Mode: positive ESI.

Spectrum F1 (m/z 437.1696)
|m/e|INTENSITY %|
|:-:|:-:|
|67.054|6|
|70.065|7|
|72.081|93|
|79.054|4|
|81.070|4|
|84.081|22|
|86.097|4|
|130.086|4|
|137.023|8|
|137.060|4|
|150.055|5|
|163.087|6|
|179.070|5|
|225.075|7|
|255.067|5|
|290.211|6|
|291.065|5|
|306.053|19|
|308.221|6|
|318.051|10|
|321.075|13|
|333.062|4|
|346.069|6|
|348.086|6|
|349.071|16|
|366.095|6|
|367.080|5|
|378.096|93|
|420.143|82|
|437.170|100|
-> Ion formula probably C24H25N2O6+. (p = 0.88). Observed at 4.4 min.
Fragment ions: 67.054 = C5H7+; 70.065 = C4H8N+; 72.081 = C4H10N+; 79.054 = C6H7+; 81.070 = C6H9+; 84.081 = C5H10N+; 86.097 = C5H12N+; 130.086 = C6H12NO2+; 137.023 = C7H5O3+; 137.060 = C8H9O2+; 150.055 = C8H8NO2+; 163.087 = C9H11N2O+; 179.070 = C10H11O3+; 225.075 = C11H13O5+; 291.065 = C18H11O4+; 306.053 = C18H10O5+•; 318.051 = C19H10O5+•; 321.075 = C19H13O5+; 348.086 = C20H14NO5+; 349.071 = C20H13O6+; 366.095 = C20H16NO6+; 378.096 = C21H16NO6+; 420.143 = C24H22NO6+; 437.170 = C24H25N2O6+ precursor

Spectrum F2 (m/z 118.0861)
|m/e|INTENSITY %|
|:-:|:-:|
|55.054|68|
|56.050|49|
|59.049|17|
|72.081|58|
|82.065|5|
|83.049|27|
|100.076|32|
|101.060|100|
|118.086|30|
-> [M+H]+ of C5H11NO2. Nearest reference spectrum 5-aminopentanoate, NCCCCC(=O)O; the fit is partial, so an isomer is as likely. Could also be 3-Amino-2,2-dimethylpropanoic acid (CC(C)(CN)C(=O)O). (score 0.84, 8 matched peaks). Observed at 1.1 min.
Fragment ions: 55.054 = C4H7+; 56.050 = C3H6N+; 59.049 = C3H7O+; 72.081 = C4H10N+; 82.065 = C5H8N+; 83.049 = C5H7O+; 100.076 = C5H10NO+; 101.060 = C5H9O2+; 118.086 = C5H12NO2+ precursor

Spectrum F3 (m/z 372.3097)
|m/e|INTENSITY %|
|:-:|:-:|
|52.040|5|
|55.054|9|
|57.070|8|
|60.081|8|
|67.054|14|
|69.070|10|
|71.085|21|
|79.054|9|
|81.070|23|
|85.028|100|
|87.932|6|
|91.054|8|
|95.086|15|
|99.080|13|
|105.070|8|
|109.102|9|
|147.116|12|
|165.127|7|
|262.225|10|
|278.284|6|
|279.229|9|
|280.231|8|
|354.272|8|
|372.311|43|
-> Composition C21H42NO4+; not identified further. Class: Fatty Acyls. (p = 0.98). Observed at 7.1 min.
Fragment ions: 55.054 = C4H7+; 57.070 = C4H9+; 60.081 = C3H10N+; 67.054 = C5H7+; 69.070 = C5H9+; 71.085 = C5H11+; 79.054 = C6H7+; 81.070 = C6H9+; 85.028 = C4H5O2+; 91.054 = C7H7+; 95.086 = C7H11+; 99.080 = C6H11O+; 105.070 = C8H9+; 109.102 = C8H13+; 147.116 = C11H15+; 165.127 = C11H17O+; 278.284 = C19H36N+; 372.311 = C21H42NO4+ precursor

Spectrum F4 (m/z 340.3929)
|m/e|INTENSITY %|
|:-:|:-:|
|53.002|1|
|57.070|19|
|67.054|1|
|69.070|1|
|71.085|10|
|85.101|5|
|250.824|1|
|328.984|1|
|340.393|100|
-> Ion formula probably C23H50N+. Class: Organonitrogen compounds. (p = 0.76). Observed at 7.8 min.
Fragment ions: 57.070 = C4H9+; 69.070 = C5H9+; 71.085 = C5H11+; 85.101 = C6H13+; 340.393 = C23H50N+ precursor

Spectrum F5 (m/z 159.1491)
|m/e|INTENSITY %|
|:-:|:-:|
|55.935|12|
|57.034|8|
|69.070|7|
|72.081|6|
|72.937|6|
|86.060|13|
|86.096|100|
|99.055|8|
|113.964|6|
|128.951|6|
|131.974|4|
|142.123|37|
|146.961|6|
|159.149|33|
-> Formula C8H18N2O, ion [M+H]+. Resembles C3:0 Cadaverine (CCC(=O)NCCCCCN) but not peak for peak; possibly an isomer. Observed at 1.1 min.
Fragment ions: 57.034 = C3H5O+; 69.070 = C5H9+; 72.081 = C4H10N+; 86.060 = C4H8NO+; 86.096 = C5H12N+; 142.123 = C8H16NO+; 159.149 = C8H19N2O+ precursor

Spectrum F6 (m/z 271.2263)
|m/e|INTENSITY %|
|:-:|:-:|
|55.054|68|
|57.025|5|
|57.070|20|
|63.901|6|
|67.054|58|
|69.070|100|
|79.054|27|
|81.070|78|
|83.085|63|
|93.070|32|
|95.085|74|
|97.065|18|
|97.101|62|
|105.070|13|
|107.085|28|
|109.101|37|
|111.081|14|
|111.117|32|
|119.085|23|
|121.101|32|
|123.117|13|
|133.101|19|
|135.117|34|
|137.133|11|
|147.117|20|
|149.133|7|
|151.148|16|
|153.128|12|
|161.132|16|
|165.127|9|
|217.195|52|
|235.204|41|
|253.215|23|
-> Composition C16H31O3+; not identified further. Class: Fatty Acyls. (p = 1.00). Observed at 5.5 min.
Fragment ions: 55.054 = C4H7+; 57.070 = C4H9+; 67.054 = C5H7+; 69.070 = C5H9+; 79.054 = C6H7+; 81.070 = C6H9+; 83.085 = C6H11+; 93.070 = C7H9+; 95.085 = C7H11+; 97.065 = C6H9O+; 97.101 = C7H13+; 105.070 = C8H9+; 107.085 = C8H11+; 109.101 = C8H13+; 111.081 = C7H11O+; 111.117 = C8H15+; 119.085 = C9H11+; 121.101 = C9H13+; 123.117 = C9H15+; 133.101 = C10H13+; 135.117 = C10H15+; 137.133 = C10H17+; 147.117 = C11H15+; 149.133 = C11H17+; 151.148 = C11H19+; 153.128 = C10H17O+; 217.195 = C16H25+; 235.204 = C16H27O+; 253.215 = C16H29O2+

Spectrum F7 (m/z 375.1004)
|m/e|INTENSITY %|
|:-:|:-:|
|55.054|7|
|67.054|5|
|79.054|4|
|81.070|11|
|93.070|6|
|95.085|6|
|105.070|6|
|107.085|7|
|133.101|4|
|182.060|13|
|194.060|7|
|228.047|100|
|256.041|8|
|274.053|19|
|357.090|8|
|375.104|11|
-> Ion C18H19N2O5S+, likely [M+H]+ of C18H18N2O5S; structure open. Class: Carboxylic acids and derivatives. (p = 0.91). Observed at 5.2 min.
Fragment ions: 55.054 = C4H7+; 67.054 = C5H7+; 79.054 = C6H7+; 81.070 = C6H9+; 93.070 = C7H9+; 95.085 = C7H11+; 105.070 = C8H9+; 107.085 = C8H11+; 133.101 = C10H13+; 182.060 = C12H8NO+; 194.060 = C13H8NO+; 228.047 = C13H10NOS+; 256.041 = C14H10NO2S+; 274.053 = C14H12NO3S+; 357.090 = C18H17N2O4S+; 375.104 = C18H19N2O5S+ precursor

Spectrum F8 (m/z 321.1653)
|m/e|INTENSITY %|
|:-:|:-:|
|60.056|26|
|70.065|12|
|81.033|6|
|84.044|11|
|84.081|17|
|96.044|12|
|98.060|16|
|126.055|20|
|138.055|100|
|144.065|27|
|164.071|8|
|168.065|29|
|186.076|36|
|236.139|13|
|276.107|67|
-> Composition C13H25N2O7+; not identified further. Class: Organooxygen compounds. (p = 1.00). Observed at 1.5 min.
Fragment ions: 70.065 = C4H8N+; 81.033 = C5H5O+; 84.044 = C4H6NO+; 84.081 = C5H10N+; 96.044 = C5H6NO+; 98.060 = C5H8NO+; 126.055 = C6H8NO2+; 138.055 = C7H8NO2+; 144.065 = C6H10NO3+; 164.071 = C9H10NO2+; 168.065 = C8H10NO3+; 186.076 = C8H12NO4+; 276.107 = C11H18NO7+

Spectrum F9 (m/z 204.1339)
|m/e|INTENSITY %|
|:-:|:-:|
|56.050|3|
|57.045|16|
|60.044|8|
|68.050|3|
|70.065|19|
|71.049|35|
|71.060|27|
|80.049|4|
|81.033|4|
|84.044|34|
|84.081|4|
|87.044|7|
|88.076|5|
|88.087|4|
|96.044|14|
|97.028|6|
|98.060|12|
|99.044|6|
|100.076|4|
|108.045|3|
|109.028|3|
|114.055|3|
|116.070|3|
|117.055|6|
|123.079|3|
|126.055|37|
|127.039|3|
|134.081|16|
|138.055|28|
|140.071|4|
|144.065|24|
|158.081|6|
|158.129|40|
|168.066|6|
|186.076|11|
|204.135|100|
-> Ion C8H18N3O3+, likely [M+H]+ of C8H17N3O3; structure open. Class: Hydroxy acids and derivatives. (p = 0.93). Observed at 1.1 min.
Structure candidates for C8H17N3O3 [M+H]+, most likely first: CN=C(NC)NCCCC(O)C(=O)O (in silico): 19%; other: 81%
Fragment ions: 56.050 = C3H6N+; 57.045 = C2H5N2+; 60.044 = C2H6NO+; 68.050 = C4H6N+; 70.065 = C4H8N+; 71.049 = C4H7O+; 71.060 = C3H7N2+; 80.049 = C5H6N+; 81.033 = C5H5O+; 84.044 = C4H6NO+; 84.081 = C5H10N+; 87.044 = C4H7O2+; 88.076 = C4H10NO+; 88.087 = C3H10N3+; 96.044 = C5H6NO+; 97.028 = C5H5O2+; 98.060 = C5H8NO+; 99.044 = C5H7O2+; 100.076 = C5H10NO+; 108.045 = C6H6NO+; 109.028 = C6H5O2+; 114.055 = C5H8NO2+; 116.070 = C5H10NO2+; 117.055 = C5H9O3+; 126.055 = C6H8NO2+; 134.081 = C5H12NO3+; 140.071 = C7H10NO2+; 144.065 = C6H10NO3+; 158.081 = C7H12NO3+; 158.129 = C7H16N3O+; 204.135 = C8H18N3O3+ precursor

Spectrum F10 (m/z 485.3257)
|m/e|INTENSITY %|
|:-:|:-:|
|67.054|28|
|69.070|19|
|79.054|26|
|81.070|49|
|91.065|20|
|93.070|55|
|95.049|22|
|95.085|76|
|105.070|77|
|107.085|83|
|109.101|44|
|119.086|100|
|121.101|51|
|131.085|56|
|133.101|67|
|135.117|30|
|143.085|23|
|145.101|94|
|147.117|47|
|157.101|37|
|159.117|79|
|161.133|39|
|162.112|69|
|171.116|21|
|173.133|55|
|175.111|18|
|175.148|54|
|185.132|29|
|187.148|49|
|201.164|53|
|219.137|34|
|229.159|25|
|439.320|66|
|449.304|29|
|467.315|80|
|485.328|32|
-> Level 3: related to the [M+H-H2O]+ ion of Asiatic Acid, CC1CCC2(C(=O)O)CCC3(C)C(=CCC4C5(C)CC(O)C(O)C(C)(CO)C5CCC43C)C2C1C, with +O -H2 (+13.9793 Da). That gives C30H45O5+. Reads as CH2 oxidized to a carbonyl. Treat the relationship as a lead only. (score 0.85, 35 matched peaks). Observed at 5.7 min.
Fragment ions: 67.054 = C5H7+; 69.070 = C5H9+; 79.054 = C6H7+; 81.070 = C6H9+; 93.070 = C7H9+; 95.049 = C6H7O+; 95.085 = C7H11+; 105.070 = C8H9+; 107.085 = C8H11+; 109.101 = C8H13+; 119.086 = C9H11+; 121.101 = C9H13+; 131.085 = C10H11+; 133.101 = C10H13+; 135.117 = C10H15+; 143.085 = C11H11+; 145.101 = C11H13+; 147.117 = C11H15+; 157.101 = C12H13+; 159.117 = C12H15+; 161.133 = C12H17+; 171.116 = C13H15+; 173.133 = C13H17+; 175.111 = C12H15O+; 175.148 = C13H19+; 187.148 = C14H19+; 201.164 = C15H21+; 219.137 = C14H19O2+; 229.159 = C16H21O+; 439.320 = C29H43O3+; 449.304 = C30H41O3+; 467.315 = C30H43O4+; 485.328 = C30H45O5+ precursor

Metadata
Organism or sample type: Mus musculus
Acquired on: Q Exactive
Extract: 70% methanol
Genotype: heterozygous Baat knockout
Material: feces
Title: BAAT knockout mouse metabolome
